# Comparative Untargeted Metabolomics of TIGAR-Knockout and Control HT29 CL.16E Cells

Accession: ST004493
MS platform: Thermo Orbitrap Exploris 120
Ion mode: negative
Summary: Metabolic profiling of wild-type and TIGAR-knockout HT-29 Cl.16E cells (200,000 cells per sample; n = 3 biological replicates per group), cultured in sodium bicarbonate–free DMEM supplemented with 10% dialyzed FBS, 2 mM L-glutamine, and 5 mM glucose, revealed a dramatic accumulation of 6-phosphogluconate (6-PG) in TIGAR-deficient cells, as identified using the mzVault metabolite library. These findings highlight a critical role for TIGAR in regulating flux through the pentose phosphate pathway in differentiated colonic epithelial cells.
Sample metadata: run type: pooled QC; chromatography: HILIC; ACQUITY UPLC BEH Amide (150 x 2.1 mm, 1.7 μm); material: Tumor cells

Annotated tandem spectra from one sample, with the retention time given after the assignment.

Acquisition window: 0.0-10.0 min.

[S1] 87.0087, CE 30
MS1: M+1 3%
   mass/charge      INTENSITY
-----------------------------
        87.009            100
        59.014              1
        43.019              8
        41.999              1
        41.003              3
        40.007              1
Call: Ion formula C3H3O3-; adduct and structure open. RT = 1.56 min.
Annotated peaks: m/z 87.009 precursor | m/z 59.014 C2H3O2- | m/z 43.019 C2H3O- | m/z 41.003 C2HO-

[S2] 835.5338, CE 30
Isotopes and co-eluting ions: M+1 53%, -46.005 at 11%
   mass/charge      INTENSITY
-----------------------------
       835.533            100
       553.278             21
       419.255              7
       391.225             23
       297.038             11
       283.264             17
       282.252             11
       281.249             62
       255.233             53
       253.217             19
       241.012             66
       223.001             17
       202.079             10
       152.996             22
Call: Head-group and chain ions give phosphatidylinositol: PI 16:0_18:1, C43H81O13P, [M-H]-. Double-bond positions are not determined. RT = 1.39 min.
Annotated peaks: m/z 835.533 precursor | m/z 553.278 C25H46O11P- | m/z 391.225 C19H36O6P- | m/z 297.038 C9H14O9P- | m/z 283.264 C18H35O2- | m/z 281.249 C18H33O2- | m/z 255.233 C16H31O2- | m/z 253.217 C16H29O2- | m/z 241.012 C6H10O8P- | m/z 223.001 C6H8O7P- | m/z 152.996 C3H6O5P-

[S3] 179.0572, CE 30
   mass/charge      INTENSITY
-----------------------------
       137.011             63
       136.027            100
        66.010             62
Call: Ion C7H7N4O2-, likely [M-H]- of C7H8N4O2; structure open. RT = 1.72 min.
Annotated peaks: m/z 137.011 C4HN4O2- | m/z 136.027 C6H4N2O2-•

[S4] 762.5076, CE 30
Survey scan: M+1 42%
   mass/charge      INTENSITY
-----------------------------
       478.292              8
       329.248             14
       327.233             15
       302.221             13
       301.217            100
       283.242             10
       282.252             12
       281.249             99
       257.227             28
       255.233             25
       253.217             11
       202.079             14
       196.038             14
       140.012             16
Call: Fragments are those of a phosphatidylethanolamine. Mass fits PE 18:1_20:5, C43H74NO8P, as [M-H]-. RT = 1.38 min.
Annotated peaks: m/z 329.248 C22H33O2- | m/z 327.233 C22H31O2- | m/z 301.217 C20H29O2- | m/z 281.249 C18H33O2- | m/z 257.227 C19H29- | m/z 255.233 C16H31O2- | m/z 253.217 C16H29O2- | m/z 196.038 C5H11NO5P- | m/z 140.012 C2H7NO4P-

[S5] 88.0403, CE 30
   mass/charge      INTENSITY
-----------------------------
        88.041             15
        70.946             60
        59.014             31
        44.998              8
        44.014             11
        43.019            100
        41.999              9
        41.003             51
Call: Ion C3H6NO2-, likely [M-H]- of C3H7NO2; structure open. RT = 1.59 min.
Possible structures for C3H7NO2 [M-H]- (probability): beta-Alanine, NCCC(=O)O: 0.09 | Alanine, CC(N)C(=O)O: 0.06 | none of these: 0.85
Annotated peaks: m/z 88.041 precursor | m/z 59.014 C2H3O2- | m/z 44.998 CHO2- | m/z 44.014 CH2NO- | m/z 43.019 C2H3O- | m/z 41.999 CNO- | m/z 41.003 C2HO-

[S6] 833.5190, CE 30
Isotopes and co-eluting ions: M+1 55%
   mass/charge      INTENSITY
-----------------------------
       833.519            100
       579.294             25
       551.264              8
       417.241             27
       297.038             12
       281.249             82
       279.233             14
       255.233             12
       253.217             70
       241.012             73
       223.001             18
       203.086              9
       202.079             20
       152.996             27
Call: PI 16:1_18:1, C43H79O13P, [M-H]-; phosphatidylinositol by its class-specific fragments. RT = 1.40 min.
Annotated peaks: m/z 833.519 precursor | m/z 579.294 C27H48O11P- | m/z 551.264 C25H44O11P- | m/z 417.241 C21H38O6P- | m/z 297.038 C9H14O9P- | m/z 281.249 C18H33O2- | m/z 279.233 C18H31O2- | m/z 255.233 C16H31O2- | m/z 253.217 C16H29O2- | m/z 241.012 C6H10O8P- | m/z 223.001 C6H8O7P- | m/z 152.996 C3H6O5P-

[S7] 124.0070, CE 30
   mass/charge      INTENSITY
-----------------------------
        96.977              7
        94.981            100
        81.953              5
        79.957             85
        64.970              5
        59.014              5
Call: Ion C2H6NO3S-, likely [M-H]- of C2H7NO3S; structure open. Likely class: Organic sulfonic acids and derivatives. RT = 2.89 min.
Possible structures for C2H7NO3S [M-H]- (probability): Taurine, NCCS(=O)(=O)O: 0.31 | none of these: 0.69
Annotated peaks: m/z 94.981 CH3O3S- | m/z 64.970 HO2S- | m/z 59.014 C2H3O2-

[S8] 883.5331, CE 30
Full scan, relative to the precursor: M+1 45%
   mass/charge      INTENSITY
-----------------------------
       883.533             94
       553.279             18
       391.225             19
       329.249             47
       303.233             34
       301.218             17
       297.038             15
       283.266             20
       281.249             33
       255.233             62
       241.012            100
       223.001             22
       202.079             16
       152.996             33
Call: phosphatidylinositol; PI 38:5; C47H81O13P; [M-H]-. RT = 1.39 min.
Annotated peaks: m/z 883.533 precursor | m/z 553.279 C25H46O11P- | m/z 391.225 C19H36O6P- | m/z 329.249 C22H33O2- | m/z 303.233 C20H31O2- | m/z 301.218 C20H29O2- | m/z 297.038 C9H14O9P- | m/z 281.249 C18H33O2- | m/z 255.233 C16H31O2- | m/z 241.012 C6H10O8P- | m/z 223.001 C6H8O7P- | m/z 152.996 C3H6O5P-

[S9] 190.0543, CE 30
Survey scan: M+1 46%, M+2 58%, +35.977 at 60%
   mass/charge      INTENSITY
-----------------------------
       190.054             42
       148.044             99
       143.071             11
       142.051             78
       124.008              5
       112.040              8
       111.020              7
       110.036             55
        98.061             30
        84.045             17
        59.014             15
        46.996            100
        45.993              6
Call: C7H13NO3S, [M-H]-: N-acetyl-dl-methionine or an isomer (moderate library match). C(C)(=O)NC(CCSC)C(=O)O. RT = 1.49 min.
Annotated peaks: m/z 190.054 precursor | m/z 148.044 C5H10NO2S- | m/z 142.051 C6H8NO3- | m/z 98.061 C5H8NO- | m/z 84.045 C4H6NO- | m/z 46.996 CH3S-

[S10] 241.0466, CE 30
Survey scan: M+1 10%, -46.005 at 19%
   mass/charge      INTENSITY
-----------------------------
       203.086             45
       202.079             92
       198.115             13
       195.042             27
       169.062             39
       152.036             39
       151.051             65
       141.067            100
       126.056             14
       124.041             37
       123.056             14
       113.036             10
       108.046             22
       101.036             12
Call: Ion formula C9H9N2O6-; adduct and structure open. Likely class: Carboxylic acids and derivatives. RT = 1.62 min.
Annotated peaks: m/z 195.042 C8H7N2O4- | m/z 169.062 C7H9N2O3- | m/z 152.036 C7H6NO3- | m/z 151.051 C7H7N2O2- | m/z 141.067 C6H9N2O2- | m/z 126.056 C6H8NO2- | m/z 124.041 C6H6NO2- | m/z 123.056 C6H7N2O- | m/z 113.036 C4H5N2O2- | m/z 108.046 C6H6NO- | m/z 101.036 C3H5N2O2-

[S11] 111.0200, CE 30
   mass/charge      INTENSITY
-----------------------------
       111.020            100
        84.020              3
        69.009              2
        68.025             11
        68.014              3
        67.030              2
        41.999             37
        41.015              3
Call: Ion C4H3N2O2-, likely [M-H]- of C4H4N2O2; structure open. RT = 2.22 min.
Possible structures for C4H4N2O2 [M-H]- (probability): Uracil, O=c1cc[nH]c(=O)[nH]1: 0.19 | 4-hydroxy-1H-pyrimidin-6-one, O=c1cc(O)nc[nH]1: 0.11 | none of these: 0.70
Annotated peaks: m/z 111.020 precursor | m/z 69.009 C2HN2O- | m/z 68.014 C3H2NO- | m/z 67.030 C3H3N2- | m/z 41.999 CNO-

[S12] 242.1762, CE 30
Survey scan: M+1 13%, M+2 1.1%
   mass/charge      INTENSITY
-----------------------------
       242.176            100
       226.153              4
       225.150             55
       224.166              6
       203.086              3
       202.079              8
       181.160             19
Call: Ion C13H24NO3-, likely [M-H]- of C13H25NO3; structure open. Likely class: Fatty Acyls. RT = 1.39 min.
Possible structures for C13H25NO3 [M-H]- (probability): 13-amino-13-oxotridecanoic acid, NC(=O)CCCCCCCCCCCC(=O)O (in silico): 0.18 | none of these: 0.82
Annotated peaks: m/z 242.176 precursor | m/z 225.150 C13H21O3- | m/z 224.166 C13H22NO2- | m/z 181.160 C12H21O-

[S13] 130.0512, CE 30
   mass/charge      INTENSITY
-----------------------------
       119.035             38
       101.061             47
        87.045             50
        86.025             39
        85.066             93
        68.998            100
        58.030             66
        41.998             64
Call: Ion formula C5H8NO3-; adduct and structure open. RT = 1.96 min.
Annotated peaks: m/z 87.045 C4H7O2- | m/z 86.025 C3H4NO2- | m/z 68.998 C3HO2- | m/z 58.030 C2H4NO- | m/z 41.998 CNO-

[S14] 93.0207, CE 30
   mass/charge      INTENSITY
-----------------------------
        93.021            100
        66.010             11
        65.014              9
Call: Ion C3HN4-, likely [M-H]- of C3H2N4; structure open. RT = 1.57 min.
Possible structures for C3H2N4 [M-H]- (probability): 2H-triazole-4-carbonitrile, N#Cc1cn[nH]n1: 0.24 | hydrazonomalononitrile, N#CC(C#N)=NN: 0.10 | 1H-1,2,4-triazole-5-carbonitrile, N#Cc1ncn[nH]1: 0.09 | none of these: 0.57

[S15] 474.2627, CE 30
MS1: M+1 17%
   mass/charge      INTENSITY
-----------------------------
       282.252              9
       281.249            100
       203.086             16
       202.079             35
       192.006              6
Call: Formula only (level 4): C23H42NO7P, [M-H]-. RT = 2.14 min.
Annotated peaks: m/z 281.249 C18H33O2- | m/z 192.006 C5H7NO5P-

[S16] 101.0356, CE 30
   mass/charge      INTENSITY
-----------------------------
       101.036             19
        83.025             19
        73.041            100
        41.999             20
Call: Ion formula C3H5N2O2-; adduct and structure open. Likely class: Carboxylic acids and derivatives. RT = 1.66 min.
Annotated peaks: m/z 101.036 precursor | m/z 83.025 C3H3N2O- | m/z 73.041 C2H5N2O- | m/z 41.999 CNO-

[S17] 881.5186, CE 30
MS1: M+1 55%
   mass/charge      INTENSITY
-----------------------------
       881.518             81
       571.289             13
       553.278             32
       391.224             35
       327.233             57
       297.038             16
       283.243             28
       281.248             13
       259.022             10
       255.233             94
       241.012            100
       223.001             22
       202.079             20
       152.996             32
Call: [M-H]- of PI 16:0_22:6, C47H79O13P (rule-based lipid annotation). RT = 1.40 min.
Annotated peaks: m/z 881.518 precursor | m/z 571.289 C25H48O12P- | m/z 553.278 C25H46O11P- | m/z 391.224 C19H36O6P- | m/z 327.233 C22H31O2- | m/z 297.038 C9H14O9P- | m/z 283.243 C21H31- | m/z 281.248 C18H33O2- | m/z 259.022 C6H12O9P- | m/z 255.233 C16H31O2- | m/z 241.012 C6H10O8P- | m/z 223.001 C6H8O7P- | m/z 152.996 C3H6O5P-

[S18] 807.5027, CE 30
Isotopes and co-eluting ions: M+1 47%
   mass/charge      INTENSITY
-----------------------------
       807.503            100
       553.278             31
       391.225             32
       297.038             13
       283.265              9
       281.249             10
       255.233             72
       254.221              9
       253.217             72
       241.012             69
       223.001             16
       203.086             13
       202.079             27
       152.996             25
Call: Head-group and chain ions give phosphatidylinositol: PI 16:0_16:1, C41H77O13P, [M-H]-. RT = 1.40 min.
Annotated peaks: m/z 807.503 precursor | m/z 553.278 C25H46O11P- | m/z 391.225 C19H36O6P- | m/z 297.038 C9H14O9P- | m/z 283.265 C18H35O2- | m/z 281.249 C18H33O2- | m/z 255.233 C16H31O2- | m/z 253.217 C16H29O2- | m/z 241.012 C6H10O8P- | m/z 223.001 C6H8O7P- | m/z 152.996 C3H6O5P-

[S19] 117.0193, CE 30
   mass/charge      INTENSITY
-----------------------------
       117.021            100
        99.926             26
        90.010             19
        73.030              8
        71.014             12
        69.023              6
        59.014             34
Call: Ion formula C4H5O4-; adduct and structure open. RT = 2.00 min.
Annotated peaks: m/z 117.021 precursor | m/z 73.030 C3H5O2- | m/z 71.014 C3H3O2- | m/z 59.014 C2H3O2-

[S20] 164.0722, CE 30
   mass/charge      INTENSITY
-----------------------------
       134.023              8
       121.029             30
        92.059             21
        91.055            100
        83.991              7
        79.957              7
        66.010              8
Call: Ion C9H10NO2-, likely [M-H]- of C9H11NO2; structure open. RT = 1.46 min.
Possible structures for C9H11NO2 [M-H]- (probability): Phenylalanine, NC(Cc1ccccc1)C(=O)O: 0.12 | none of these: 0.88
Annotated peaks: m/z 121.029 C7H5O2- | m/z 91.055 C7H7-

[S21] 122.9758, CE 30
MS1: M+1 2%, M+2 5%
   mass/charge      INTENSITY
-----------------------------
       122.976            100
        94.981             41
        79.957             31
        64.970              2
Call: Ion C2H3O4S-, likely [M-H]- of C2H4O4S; structure open. RT = 2.71 min.
Possible structures for C2H4O4S [M-H]- (probability): Sulfoacetaldehyde, O=CCS(=O)(=O)O: 0.48 | oxirane-2-sulfonic acid, O=S(=O)(O)C1CO1: 0.04 | none of these: 0.48
Annotated peaks: m/z 122.976 precursor | m/z 94.981 CH3O3S- | m/z 64.970 HO2S-

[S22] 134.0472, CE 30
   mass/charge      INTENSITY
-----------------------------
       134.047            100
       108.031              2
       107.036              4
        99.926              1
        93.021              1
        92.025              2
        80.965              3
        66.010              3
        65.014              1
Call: Ion C5H4N5-, likely [M-H]- of C5H5N5; structure open. RT = 2.59 min.
Annotated peaks: m/z 134.047 precursor | m/z 107.036 C4H3N4- | m/z 92.025 C4H2N3- | m/z 65.014 C3HN2-

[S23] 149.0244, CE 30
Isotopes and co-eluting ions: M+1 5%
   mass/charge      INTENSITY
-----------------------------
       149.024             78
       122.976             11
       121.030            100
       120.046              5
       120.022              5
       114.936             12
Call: Ion formula C8H5O3-; adduct and structure open. RT = 2.69 min.
Annotated peaks: m/z 149.024 precursor | m/z 121.030 C7H5O2-

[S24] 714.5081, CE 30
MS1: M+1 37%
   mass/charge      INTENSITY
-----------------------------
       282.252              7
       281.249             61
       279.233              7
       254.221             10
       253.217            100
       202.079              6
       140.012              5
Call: phosphatidylethanolamine; PE 16:1_18:1; C39H74NO8P; [M-H]-. RT = 1.39 min.
Annotated peaks: m/z 281.249 C18H33O2- | m/z 279.233 C18H31O2- | m/z 253.217 C16H29O2- | m/z 140.012 C2H7NO4P-

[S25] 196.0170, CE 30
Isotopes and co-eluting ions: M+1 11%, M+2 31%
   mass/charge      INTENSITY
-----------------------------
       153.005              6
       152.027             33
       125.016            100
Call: Ion C9H7ClNO2-, likely [M-H]- of C9H8ClNO2; structure open. RT = 1.57 min.
Possible structures for C9H8ClNO2 [M-H]- (probability): 3-(4-chlorophenyl)-2-iminopropanoic acid, N=C(Cc1ccc(Cl)cc1)C(=O)O: 0.11 | O=C(O)C=NCc1ccc(Cl)cc1 (in silico): 0.10 | none of these: 0.79
Annotated peaks: m/z 152.027 C8H7ClN- | m/z 125.016 C7H6Cl-
